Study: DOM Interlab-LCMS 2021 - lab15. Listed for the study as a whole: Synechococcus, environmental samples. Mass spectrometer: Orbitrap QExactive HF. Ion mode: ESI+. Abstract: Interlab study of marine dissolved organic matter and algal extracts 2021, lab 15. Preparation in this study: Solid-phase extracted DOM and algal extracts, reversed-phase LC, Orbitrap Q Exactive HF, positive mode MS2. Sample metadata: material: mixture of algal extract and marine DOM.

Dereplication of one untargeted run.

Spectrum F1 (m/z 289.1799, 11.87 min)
{"ms2": {"119.0859": [51, "C9H11+"], "133.1014": [45, "C10H13+"], "145.1014": [44, "C11H13+"], "147.1170": [41, "C11H15+"], "229.1224": [45, "C15H17O2+ loss of C3H8O"], "229.1587": [39, "C16H21O+ loss of C2H4O2"], "247.1695": [45, "C16H23O2+ loss of C2H2O"], "261.1852": [43, "C17H25O2+ loss of CO"], "271.1694": [64, "C18H23O2+ loss of H2O"], "289.1794": [999, "precursor"]}}
Identity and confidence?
Ion formula C18H25O3+; adduct and structure open. Estimated probability 0.99.

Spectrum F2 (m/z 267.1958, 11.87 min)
{"ms2": {"71.0863": [62, "C5H11+"], "99.0810": [78, "C6H11O+"], "133.1013": [40, "C10H13+"], "137.0963": [66, "C9H13O+"], "151.1119": [241, "C10H15O+"], "207.1171": 51, "225.1281": 36, "239.1435": 36, "249.1851": [188, "C16H25O2+ loss of H2O"], "267.1958": [999, "precursor"]}}
Identity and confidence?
Ion formula C16H27O3+; adduct and structure open. Estimated probability 1.00.

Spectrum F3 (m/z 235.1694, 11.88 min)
{"ms2": {"119.0859": [60, "C9H11+"], "121.1015": [101, "C9H13+"], "133.1014": [75, "C10H13+"], "175.1120": [63, "C12H15O+ loss of C3H8O"], "175.1484": [58, "C13H19+ loss of C2H4O2"], "179.1068": [61, "C11H15O2+ loss of C4H8"], "207.1172": 60, "217.1589": [79, "C15H21O+ loss of H2O"], "220.1249": 84, "235.1695": [999, "precursor"]}}
Annotation?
Ion formula C15H23O2+; adduct and structure open. Estimated probability 1.00.

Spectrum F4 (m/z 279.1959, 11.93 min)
{"ms2": {"81.0706": [84, "C6H9+"], "95.0861": [105, "C7H11+"], "109.1016": [82, "C8H13+"], "121.1015": [52, "C9H13+"], "137.0963": [71, "C9H13O+"], "233.1328": 64, "237.1274": 61, "247.1692": [64, "C16H23O2+ loss of CH4O"], "251.1432": 65, "279.1948": [999, "precursor"]}}
Identity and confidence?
Ion formula C17H27O3+; adduct and structure open. Estimated probability 0.98.

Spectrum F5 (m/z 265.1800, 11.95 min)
{"ms2": {"57.0707": [29, "C4H9+"], "69.0706": [13, "C5H9+"], "81.0705": [12, "C6H9+"], "95.0861": [17, "C7H11+"], "125.0600": [41, "C7H9O2+"], "153.0547": [13, "C8H9O3+"], "209.1174": [36, "C12H17O3+ loss of C4H8"], "237.1277": 13, "247.1693": [16, "C16H23O2+ loss of H2O"], "265.1802": [999, "precursor"]}}
Best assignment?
Ion formula C16H25O3+; adduct and structure open. Estimated probability 0.96.
